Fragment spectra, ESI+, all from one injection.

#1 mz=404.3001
[81.068 991] [C6H9+] [93.067 1228] [95.084 1276] [C7H11+] [107.085 784] [C8H11+] [109.100 1481] [C8H13+] [121.100 819]
[123.115 850] [C9H15+] [133.097 1060] [135.116 1059] [C10H15+] [137.131 701] [C10H17+] [139.113 650] [C9H15O+] [147.117 1028] [C11H15+]
[149.132 2139] [159.116 1290] [C12H15+] [161.130 1017] [163.147 1599] [C12H19+] [173.120 1099] [177.123 629]
[229.142 2286] [C12H21O4+] [243.208 2981] [C18H27+] [261.219 10000] [C18H29O+] [262.222 1323] [269.171 8335] [270.175 743]
[277.215 1647] [C18H29O2+] [335.256 1426] [353.264 7900] [354.267 1218]
Ion C21H42NO6+, likely [M+NH4]+ of C21H38O6; structure open. Confidence 0.90. Retention 310 s.

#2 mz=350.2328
[95.085 874] [C7H11+] [107.086 1070] [C8H11+] [109.100 1182] [C8H13+] [119.085 2434] [C9H11+] [121.061 803] [133.100 1118]
[139.080 792] [145.102 1190] [C11H13+] [147.083 938] [147.116 3938] [C11H15+] [149.093 795] [149.133 1777]
[159.117 2037] [C12H15+] [165.089 2634] [C10H13O2+] [173.130 832] [C13H17+] [197.135 803] [241.195 763] [C18H25+] [269.188 1139] [C19H25O+ (loss of CH7NO3)]
[271.202 2223] [273.180 1354] [287.197 1290] [C19H27O2+ (loss of CH5NO2)] [297.183 10000] [C20H25O2+ (loss of 2 H2O + NH3)] [298.187 1956] [299.201 2583]
[315.198 7676] [C20H27O3+ (loss of H2O + NH3)] [316.195 1113] [333.208 5151] [C20H29O4+ (loss of NH3)] [350.233 882] [precursor]
Ion C20H32NO4+, likely [M+NH4]+ of C20H28O4; structure open. Confidence 0.98. Retention 313 s.
Chance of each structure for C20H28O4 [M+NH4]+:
- CC1=C(C=O)CC2C1(C)CCC(C)C2(C)CCC1=CC(=O)OC1O, p=0.04
- CC1=C(C=O)CC2C1(C)CCC(C)C2(C)CCC(C=O)=CC(=O)O, p=0.04
- CC1CCC2(C)C(C(=O)O)=CCCC2C1(C)CCC1=CC(=O)OC1, p=0.03
- CC1CCC2C3(C)CCCC2(OC3=O)C1(C)CCC1=CC(=O)OC1, p=0.03
- other, p=0.86

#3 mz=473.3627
[93.069 619] [C7H9+] [95.083 563] [109.101 1519] [C8H13+] [111.081 589] [C7H11O+] [121.100 2317] [123.118 876] [C9H15+]
[133.103 440] [135.117 1003] [C10H15+] [139.112 441] [C9H15O+] [147.117 1310] [C11H15+] [149.096 483] [C10H13O+] [149.134 590]
[159.115 670] [C12H15+] [173.131 601] [C13H17+] [175.147 1077] [C13H19+] [189.163 951] [C14H21+] [217.195 579] [C16H25+] [271.243 1760] [C20H31+]
[301.254 637] [C21H33O+] [335.259 592] [C21H35O3+] [437.336 2119] [C30H45O2+ (loss of 2 H2O)] [438.338 746] [439.318 799] [C29H43O3+ (loss of CH6O)] [454.343 689]
[455.352 5850] [C30H47O3+ (loss of H2O)] [456.354 1360] [457.332 623] [C29H45O4+ (loss of CH4)] [473.364 10000] [precursor]
Ion formula C30H49O4+; adduct and structure open. Confidence 1.00. Retention 314 s.

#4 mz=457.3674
[107.086 312] [C8H11+] [109.101 388] [C8H13+] [121.101 234] [125.097 198] [C8H13O+] [133.102 185] [135.118 340] [C10H15+]
[147.116 332] [C11H15+] [149.135 283] [153.128 351] [C10H17O+] [165.128 2625] [C11H17O+] [166.132 199] [187.149 238] [C14H19+]
[193.122 419] [C12H17O2+] [193.157 194] [C13H21O+] [201.164 606] [C15H21+] [203.180 595] [C15H23+] [213.165 168] [C16H21+] [249.186 1464] [C16H25O2+]
[269.226 385] [C20H29+] [287.237 424] [C20H31O+] [305.249 610] [C20H33O2+] [403.337 961] [C30H43+ (loss of 3 H2O)] [404.342 202] [421.348 3755] [C30H45O+ (loss of 2 H2O)]
[422.351 806] [439.357 2283] [C30H47O2+ (loss of H2O)] [440.361 655] [457.370 10000] [precursor]
Ion formula C30H49O3+; adduct and structure open. Confidence 1.00. Retention 314 s.

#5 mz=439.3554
[81.072 373] [95.087 338] [109.101 5674] [C8H13+] [121.100 1140] [123.117 740] [C9H15+] [135.114 359]
[137.133 558] [C10H17+] [145.100 629] [C11H13+] [147.116 574] [C11H15+] [159.085 407] [159.115 484] [C12H15+] [175.146 595]
[183.111 381] [189.160 537] [191.182 884] [215.178 338] [C16H23+] [235.160 450] [251.182 576]
[253.196 378] [C19H25+] [255.208 339] [C19H27+] [269.191 768] [C19H25O+] [273.216 576] [285.219 531] [C20H29O+] [309.216 446]
[403.337 1082] [C30H43+ (loss of 2 H2O)] [421.349 2991] [C30H45O+ (loss of H2O)] [422.340 551] [439.359 10000] [precursor]
Ion formula C30H47O2+; adduct and structure open. Confidence 0.91. Retention 324 s.

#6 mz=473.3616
[95.087 578] [C7H11+] [107.084 534] [C8H11+] [109.100 1110] [C8H13+] [119.085 533] [C9H11+] [121.101 3110] [123.118 872] [C9H15+]
[133.100 515] [135.117 640] [C10H15+] [147.117 1318] [C11H15+] [149.133 795] [159.115 618] [C12H15+] [161.133 782]
[165.127 502] [C11H17O+] [173.130 898] [175.148 1214] [C13H19+] [187.147 868] [C14H19+] [201.162 511] [C15H21+] [301.254 814] [C21H33O+]
[329.249 940] [C22H33O2+] [335.261 682] [C21H35O3+] [339.267 627] [C24H35O+] [379.301 684] [C27H39O+ (loss of C3H10O3)] [397.312 2625] [C27H41O2+ (loss of C3H8O2)] [437.340 687] [C30H45O2+ (loss of 2 H2O)]
[439.355 1483] [455.353 5986] [C30H47O3+ (loss of H2O)] [456.358 1309] [473.363 10000] [precursor]
Ion formula C30H49O4+; adduct and structure open. Confidence 1.00. Retention 325 s.

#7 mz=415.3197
[95.085 93] [C7H11+] [119.091 115] [121.101 138] [133.066 512] [C9H9O+] [145.100 100] [C11H13+] [147.117 135] [C11H15+]
[159.114 117] [161.134 173] [169.124 113] [C10H17O2+] [173.131 252] [C13H17+] [175.147 155] [C13H19+] [199.147 123] [C15H19+]
[203.141 89] [C14H19O+] [227.184 104] [229.196 105] [C17H25+] [241.197 110] [C18H25+] [247.209 134] [255.214 345]
[273.219 403] [C19H29O+] [281.140 246] [361.290 94] [C27H37+ (loss of 3 H2O)] [379.303 464] [C27H39O+ (loss of 2 H2O)] [380.298 91] [397.311 2014] [C27H41O2+ (loss of H2O)]
[398.315 441] [415.322 10000] [precursor]
Ion C27H43O3+, likely [M+H]+ of C27H42O3; structure open. Confidence 0.82. Retention 325 s.

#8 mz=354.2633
[93.070 2069] [C7H9+] [95.084 4810] [C7H11+] [105.068 2673] [C8H9+] [107.086 4204] [C8H11+] [109.101 2690] [C8H13+] [119.083 4861]
[121.101 3396] [131.084 2000] [C10H11+] [133.103 4070] [135.117 2144] [C10H15+] [143.085 1924] [C11H11+] [145.101 6040] [C11H13+]
[147.117 3442] [C11H15+] [149.132 1890] [159.117 5469] [C12H15+] [161.132 4924] [163.147 2654] [C12H19+] [173.133 2842] [C13H17+]
[175.147 10000] [C13H19+] [177.128 3020] [C12H17O+] [177.162 2174] [C13H21+] [185.132 3086] [C14H17+] [187.148 2408] [C14H19+] [199.148 3188]
[201.164 3799] [225.166 2214] [261.220 4148] [C18H29O+ (loss of C2H7NO3)] [286.225 2483]
Ion formula C20H36NO4+; adduct and structure open. Confidence 0.94. Retention 326 s.

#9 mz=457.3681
[95.084 191] [C7H11+] [107.085 290] [C8H11+] [109.100 589] [C8H13+] [121.101 224] [133.100 172] [135.116 322] [C10H15+]
[147.116 343] [C11H15+] [149.130 280] [153.126 276] [C10H17O+] [159.118 197] [C12H15+] [165.127 1975] [C11H17O+] [187.149 223] [C14H19+]
[193.122 500] [C12H17O2+] [193.157 282] [C13H21O+] [201.164 584] [C15H21+] [203.180 580] [C15H23+] [249.184 1729] [C16H25O2+] [250.187 186]
[269.225 363] [C20H29+] [287.236 453] [C20H31O+] [305.246 605] [C20H33O2+] [403.335 1138] [C30H43+ (loss of 3 H2O)] [404.339 298] [421.346 3970] [C30H45O+ (loss of 2 H2O)]
[422.349 967] [439.357 2432] [C30H47O2+ (loss of H2O)] [440.356 559] [457.367 10000] [precursor]
Ion formula C30H49O3+; adduct and structure open. Confidence 1.00. Retention 330 s.

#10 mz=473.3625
[95.085 653] [C7H11+] [113.059 934] [C6H9O2+] [121.101 917] [123.080 994] [C8H11O+] [135.116 659] [C10H15+] [147.116 624] [C11H15+]
[169.122 616] [C10H17O2+] [181.121 4531] [C11H17O2+] [187.147 634] [C14H19+] [191.178 1390] [C14H23+] [201.164 680] [C15H21+] [203.178 900] [C15H23+]
[207.138 916] [C13H19O2+] [247.168 897] [C16H23O2+] [265.179 999] [C16H25O3+] [269.227 2123] [C20H29+] [305.248 841] [C20H33O2+] [333.278 649] [C22H37O2+]
[379.300 2201] [C27H39O+ (loss of C3H10O3)] [397.310 4448] [C27H41O2+ (loss of C3H8O2)] [398.313 857] [415.320 2800] [C27H43O3+ (loss of C3H6O)] [419.330 750] [C30H43O+ (loss of 3 H2O)] [437.342 5801] [C30H45O2+ (loss of 2 H2O)]
[438.343 1137] [455.352 8398] [C30H47O3+ (loss of H2O)] [456.356 1704] [473.363 10000] [precursor]
Ion formula C30H49O4+; adduct and structure open. Confidence 1.00. Retention 340 s.

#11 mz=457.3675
[107.085 406] [C8H11+] [109.101 967] [C8H13+] [111.079 345] [C7H11O+] [119.086 304] [C9H11+] [121.101 453] [123.116 332] [C9H15+]
[135.116 617] [C10H15+] [139.073 311] [147.117 458] [C11H15+] [149.133 447] [161.134 262] [165.128 1625] [C11H17O+]
[187.148 332] [C14H19+] [193.122 812] [C12H17O2+] [201.165 874] [C15H21+] [203.179 632] [C15H23+] [249.184 1903] [C16H25O2+] [250.187 331]
[269.230 502] [287.235 394] [C20H31O+] [305.251 561] [403.335 1355] [C30H43+ (loss of 3 H2O)] [404.337 374] [421.347 4785] [C30H45O+ (loss of 2 H2O)]
[422.352 1047] [439.357 2727] [C30H47O2+ (loss of H2O)] [440.361 795] [457.366 10000] [precursor]
Ion formula C30H49O3+; adduct and structure open. Confidence 1.00. Retention 340 s.

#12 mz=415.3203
[95.084 446] [C7H11+] [109.099 493] [C8H13+] [111.080 529] [C7H11O+] [121.065 1294] [C8H9O+] [121.099 669] [123.080 1425] [C8H11O+]
[125.096 473] [C8H13O+] [133.102 427] [135.118 774] [C10H15+] [147.116 494] [C11H15+] [149.134 407] [163.147 441] [C12H19+]
[187.145 487] [189.165 537] [C14H21+] [191.179 1973] [C14H23+] [201.165 635] [C15H21+] [203.179 1237] [C15H23+] [207.138 3992] [C13H19O2+]
[207.172 432] [C14H23O+] [269.227 1527] [C20H29+] [287.236 1114] [C20H31O+] [305.248 1760] [C20H33O2+] [379.298 2534] [C27H39O+ (loss of 2 H2O)] [397.309 9580] [C27H41O2+ (loss of H2O)]
[398.315 1785] [415.320 10000] [precursor]
Ion formula C27H43O3+; adduct and structure open. Confidence 0.97. Retention 341 s.

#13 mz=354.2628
[81.071 2491] [C6H9+] [83.050 2330] [C5H7O+] [95.086 4548] [C7H11+] [99.046 2491] [C5H7O2+] [107.084 3813] [C8H11+] [109.099 2312]
[119.085 5952] [C9H11+] [121.101 4221] [131.089 3240] [133.102 5376] [135.116 3269] [C10H15+] [145.101 10000] [C11H13+]
[149.135 3889] [157.102 3965] [C12H13+] [159.116 7837] [C12H15+] [161.131 6685] [169.102 4634] [C13H13+] [173.131 4695] [C13H17+]
[175.149 7812] [C13H19+] [177.126 4167] [C12H17O+] [183.115 3855] [C14H15+] [185.133 3975] [C14H17+] [199.148 4468] [201.162 4644]
[225.162 3108] [C17H21+] [243.177 3577] [257.186 2634] [C18H25O+ (loss of C2H11NO3)] [285.219 2363]
Ion C20H36NO4+, likely [M+NH4]+ of C20H32O4; structure open. Class: Prenol lipids. Confidence 0.82. Retention 344 s.

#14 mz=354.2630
[95.086 5679] [C7H11+] [99.042 3743] [C5H7O2+] [105.068 5669] [C8H9+] [107.084 9541] [C8H11+] [109.101 3804] [C8H13+] [119.084 9844] [C9H11+]
[121.099 5244] [133.101 10000] [135.116 7305] [C10H15+] [145.099 9077] [C11H13+] [147.118 6221] [C11H15+] [149.131 8970]
[159.117 6792] [C12H15+] [161.134 7959] [173.128 5054] [175.146 8218] [C13H19+] [177.126 4199] [C12H17O+] [185.133 4236] [C14H17+]
[187.148 5112] [C14H19+] [189.164 4402] [C14H21+] [199.149 8276] [201.166 6978] [217.156 3708] [225.163 4587] [C17H21+]
[243.176 3989] [C17H23O+] [257.187 6265] [C18H25O+ (loss of C2H11NO3)] [285.218 5308] [354.263 4438] [precursor]
Ion C20H36NO4+, likely [M+NH4]+ of C20H32O4; structure open. Confidence 0.92. Retention 346 s.

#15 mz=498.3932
[100.075 2487] [C5H10NO+] [121.100 772] [135.116 1044] [C10H15+] [147.113 504] [153.127 547] [C10H17O+] [177.162 464] [C13H21+]
[179.143 479] [C12H19O+] [193.161 901] [212.166 2440] [C12H22NO2+] [233.187 582] [C16H25O+] [253.195 881] [C19H25+] [267.213 861] [C20H27+]
[269.225 3088] [C20H29+] [271.206 1864] [C19H27O+] [285.222 585] [C20H29O+] [287.238 7178] [C20H31O+] [288.243 706] [290.211 732] [C18H28NO2+]
[307.239 677] [C23H31+] [344.255 457] [C22H34NO2+] [403.333 1963] [C30H43+ (loss of C2H9NO3)] [421.343 4277] [C30H45O+ (loss of C2H7NO2)] [422.351 807] [439.358 3000] [C30H47O2+ (loss of C2H5NO)]
[462.364 591] [480.383 7661] [C32H50NO2+ (loss of H2O)] [481.387 1700] [498.396 10000] [precursor]
Best ion formula, uncertain: C32H52NO3+. Another ion of the same compound would help confirm this. Confidence 0.74. Retention 347 s.

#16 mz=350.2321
[93.069 1879] [C7H9+] [95.086 1039] [C7H11+] [107.085 2573] [C8H11+] [119.087 830] [C9H11+] [121.101 910] [123.081 828] [C8H11O+]
[135.115 837] [C10H15+] [145.100 839] [C11H13+] [147.116 1348] [C11H15+] [149.132 3171] [159.116 864] [C12H15+] [161.132 900]
[185.133 760] [C14H17+] [187.146 905] [C14H19+] [241.195 5459] [C18H25+] [242.196 710] [243.210 5801] [C18H27+] [253.193 1711] [C19H25+ (loss of CH7NO4)]
[259.205 3230] [C18H27O+ (loss of C2H5NO3)] [269.189 1274] [C19H25O+ (loss of CH7NO3)] [271.205 4219] [C19H27O+ (loss of CH5NO3)] [287.200 10000] [C19H27O2+ (loss of CH5NO2)] [288.204 1119] [304.225 750] [C19H30NO2+ (loss of CH2O2)]
[305.211 7280] [C19H29O3+ (loss of CH3NO)] [306.218 861] [315.196 2842] [C20H27O3+ (loss of H2O + NH3)] [333.204 1888] [C20H29O4+ (loss of NH3)]
Ion formula C20H32NO4+; adduct and structure open. Confidence 1.00. Retention 349 s.

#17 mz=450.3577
[113.132 436] [C8H17+] [141.126 984] [C9H17O+] [257.188 858] [265.178 592] [C16H25O3+] [415.322 1510] [C27H43O3+ (loss of H2O + NH3)] [433.330 10000] [C27H45O4+ (loss of NH3)]
[434.335 2173]
Ion formula C27H48NO4+; adduct and structure open. Confidence 0.99. Retention 350 s.

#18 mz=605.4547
[135.080 2448] [C9H11O+] [153.091 501] [C9H13O2+] [285.221 7021] [C20H29O+] [286.224 848] [303.231 10000] [C20H31O2+] [304.235 1048]
Ion formula C40H61O4+; adduct and structure open. Confidence 0.92. Retention 350 s.

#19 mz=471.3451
[95.083 518] [109.101 1282] [C8H13+] [121.063 657] [C8H9O+] [121.101 717] [133.099 444] [135.121 474]
[147.116 619] [C11H15+] [149.131 470] [161.134 883] [173.130 578] [175.150 676] [179.103 539]
[187.147 447] [C14H19+] [201.159 586] [203.176 474] [207.136 555] [C13H19O2+] [263.167 824] [C16H23O3+] [329.242 706]
[395.291 1099] [C27H39O2+ (loss of C3H8O2)] [413.304 1256] [C27H41O3+ (loss of C3H6O)] [435.325 1342] [C30H43O2+ (loss of 2 H2O)] [436.329 662] [437.344 1125] [453.335 5439] [C30H45O3+ (loss of H2O)]
[454.313 985] [454.347 1175] [455.353 4121] [471.346 10000] [precursor]
Ion formula C30H47O4+; adduct and structure open. Confidence 0.94. Retention 355 s.

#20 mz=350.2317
[93.070 2026] [C7H9+] [95.084 983] [C7H11+] [107.085 2512] [C8H11+] [109.100 917] [C8H13+] [119.086 776] [C9H11+] [121.100 1111]
[123.078 737] [C8H11O+] [135.116 999] [C10H15+] [145.101 1282] [C11H13+] [147.115 1104] [C11H15+] [149.132 3298] [161.132 873]
[173.130 678] [C13H17+] [187.148 1024] [C14H19+] [241.194 6040] [C18H25+] [243.210 5518] [C18H27+] [244.214 982] [253.193 1382] [C19H25+ (loss of CH7NO4)]
[259.204 3357] [C18H27O+ (loss of C2H5NO3)] [269.188 1516] [C19H25O+ (loss of CH7NO3)] [271.206 4353] [C19H27O+ (loss of CH5NO3)] [287.199 10000] [C19H27O2+ (loss of CH5NO2)] [288.203 1411] [305.210 7280] [C19H29O3+ (loss of CH3NO)]
[306.215 787] [315.194 2988] [C20H27O3+ (loss of H2O + NH3)] [332.196 762] [333.206 1506] [C20H29O4+ (loss of NH3)]
Ion formula C20H32NO4+; adduct and structure open. Confidence 1.00. Retention 356 s.

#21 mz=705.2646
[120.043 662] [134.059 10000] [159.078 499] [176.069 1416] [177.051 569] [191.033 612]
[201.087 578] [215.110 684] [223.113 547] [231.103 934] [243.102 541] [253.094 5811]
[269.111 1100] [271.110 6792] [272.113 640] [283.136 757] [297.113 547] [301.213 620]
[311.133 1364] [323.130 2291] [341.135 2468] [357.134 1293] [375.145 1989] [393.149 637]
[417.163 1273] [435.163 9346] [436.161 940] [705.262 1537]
No annotation. Retention 357 s.

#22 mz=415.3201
[95.084 338] [C7H11+] [109.097 442] [121.064 279] [C8H9O+] [121.101 347] [125.096 539] [C8H13O+] [169.121 273] [C10H17O2+]
[177.132 268] [189.128 377] [C13H17O+] [201.159 336] [203.180 458] [C15H23+] [207.138 428] [C13H19O2+] [217.155 290]
[223.181 284] [229.162 325] [245.223 392] [263.238 645] [C18H31O+] [269.234 312] [287.241 309]
[291.204 355] [305.243 598] [C20H33O2+] [355.303 306] [C25H39O+ (loss of C2H4O2)] [363.263 282] [C26H35O+ (loss of CH8O2)] [379.300 1998] [C27H39O+ (loss of 2 H2O)] [381.306 273]
[396.289 287] [397.310 2659] [C27H41O2+ (loss of H2O)] [398.311 491] [415.319 10000] [precursor]
Ion formula C27H43O3+; adduct and structure open. Confidence 0.97. Retention 357 s.
Chance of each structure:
- Calcitetrol, C=C1C(=CC=C2CCCC3(C)C2CCC3C(C)CCC(O)C(C)(C)O)CC(O)CC1O as [M+H-H2O]+, p=0.06
- delta7-Dafachronic acid, CC(CCCC(C)C1CCC2C3=CCC4CC(=O)CCC4(C)C3CCC21C)C(=O)O as [M+H]+, p=0.06
- 25-hydroxy-24-oxocalciol, C=C1CCC(O)CC1=CC=C1CCCC2(C)C1CCC2C(C)CCC(=O)C(C)(C)O as [M+H]+, p=0.03
- CC(CCCC(C)C1CCC2C3CCC4=CCCC(=O)C4(C)C3CCC12C)C(=O)O as [M+H]+, p=0.03
- other, p=0.82

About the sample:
Organism or sample type: Euphorbia milii
Acquired on: Maxis II q-TOF
Preparation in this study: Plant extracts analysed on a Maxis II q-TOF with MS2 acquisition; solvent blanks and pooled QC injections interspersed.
Project: Various plant parts
